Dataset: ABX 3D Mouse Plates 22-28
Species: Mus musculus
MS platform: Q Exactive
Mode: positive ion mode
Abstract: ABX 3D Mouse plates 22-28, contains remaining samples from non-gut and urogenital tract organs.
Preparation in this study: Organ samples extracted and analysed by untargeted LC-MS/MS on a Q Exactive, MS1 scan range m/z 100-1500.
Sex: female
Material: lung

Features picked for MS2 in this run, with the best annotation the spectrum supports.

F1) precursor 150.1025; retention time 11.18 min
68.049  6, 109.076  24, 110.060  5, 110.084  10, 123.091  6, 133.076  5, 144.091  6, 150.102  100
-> The ion is C8H12N3+. Confidence 1.00.
Assigned peaks: 150.102 precursor | 133.076 C8H9N2+ (loss of NH3) | 123.091 C7H11N2+ (loss of HCN) | 109.076 C6H9N2+ (loss of C2H3N) | 68.049 C4H6N+ (loss of C4H6N2)

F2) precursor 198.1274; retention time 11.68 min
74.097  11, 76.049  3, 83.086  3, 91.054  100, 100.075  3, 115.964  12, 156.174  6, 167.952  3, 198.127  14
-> The ion is C14H16N+. Class: Benzene and substituted derivatives. Confidence 1.00.
Assigned peaks: 198.127 precursor | 91.054 C7H7+

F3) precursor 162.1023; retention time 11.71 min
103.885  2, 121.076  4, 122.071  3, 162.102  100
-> The ion is C9H12N3+. Confidence 0.98.
Assigned peaks: 162.102 precursor | 122.071 C6H8N3+ (loss of C3H4) | 121.076 C7H9N2+ (loss of C2H3N)

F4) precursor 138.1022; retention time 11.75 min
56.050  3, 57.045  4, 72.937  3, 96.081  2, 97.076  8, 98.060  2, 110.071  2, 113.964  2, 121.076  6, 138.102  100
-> The ion is C7H12N3+. Confidence 1.00.
Assigned peaks: 138.102 precursor | 121.076 C7H9N2+ (loss of NH3) | 110.071 C5H8N3+ (loss of C2H4) | 97.076 C5H9N2+ (loss of C2H3N) | 96.081 C6H10N+ (loss of CH2N2) | 57.045 C2H5N2+ (loss of C5H7N) | 56.050 C3H6N+ (loss of C4H6N2)

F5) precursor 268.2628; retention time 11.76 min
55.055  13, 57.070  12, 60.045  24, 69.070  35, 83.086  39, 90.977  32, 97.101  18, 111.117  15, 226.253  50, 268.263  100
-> Tentative composition C17H34NO+. Confidence 0.88.
Assigned peaks: 268.263 precursor | 226.253 C15H32N+ (loss of C2H2O) | 111.117 C8H15+ | 97.101 C7H13+ | 83.086 C6H11+ | 69.070 C5H9+ | 60.045 C2H6NO+ | 57.070 C4H9+ | 55.055 C4H7+

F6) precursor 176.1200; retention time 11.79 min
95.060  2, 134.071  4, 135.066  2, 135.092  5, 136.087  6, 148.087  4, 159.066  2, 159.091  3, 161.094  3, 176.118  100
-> The ion is C10H14N3+. Confidence 0.92.
Assigned peaks: 176.118 precursor | 161.094 C9H11N3+• | 159.091 C10H11N2+ (loss of NH3) | 148.087 C8H10N3+ (loss of C2H4) | 136.087 C7H10N3+ (loss of C3H4) | 135.092 C8H11N2+ (loss of C2H3N) | 134.071 C7H8N3+ (loss of C3H6) | 95.060 C5H7N2+ (loss of C5H7N)

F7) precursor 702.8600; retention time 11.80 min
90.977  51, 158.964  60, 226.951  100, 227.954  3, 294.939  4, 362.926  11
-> No annotation.

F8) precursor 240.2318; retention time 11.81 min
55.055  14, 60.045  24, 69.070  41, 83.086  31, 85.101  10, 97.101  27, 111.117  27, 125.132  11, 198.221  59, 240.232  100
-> The ion is C15H30NO+. Confidence 1.00.
Assigned peaks: 240.232 precursor | 198.221 C13H28N+ (loss of C2H2O) | 125.132 C9H17+ | 111.117 C8H15+ | 97.101 C7H13+ | 85.101 C6H13+ | 83.086 C6H11+ | 69.070 C5H9+ | 60.045 C2H6NO+ | 55.055 C4H7+

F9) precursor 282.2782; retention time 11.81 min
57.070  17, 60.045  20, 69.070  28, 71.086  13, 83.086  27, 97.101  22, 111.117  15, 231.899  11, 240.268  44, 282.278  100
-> The ion is C18H36NO+. Confidence 1.00.
Assigned peaks: 282.278 precursor | 240.268 C16H34N+ (loss of C2H2O) | 111.117 C8H15+ | 97.101 C7H13+ | 83.086 C6H11+ | 71.086 C5H11+ | 69.070 C5H9+ | 60.045 C2H6NO+ | 57.070 C4H9+
Possible structures (probability): CCCCCCC=CCCCCCCCCNC(C)=O as [M+H]+ (in silico) 9% | N-[(2S,3R)-3-hydroxyhexadecan-2-yl]acetamide, CCCCCCCCCCCCCC(O)C(C)NC(C)=O as [M+H-H2O]+ 3% | other 88%
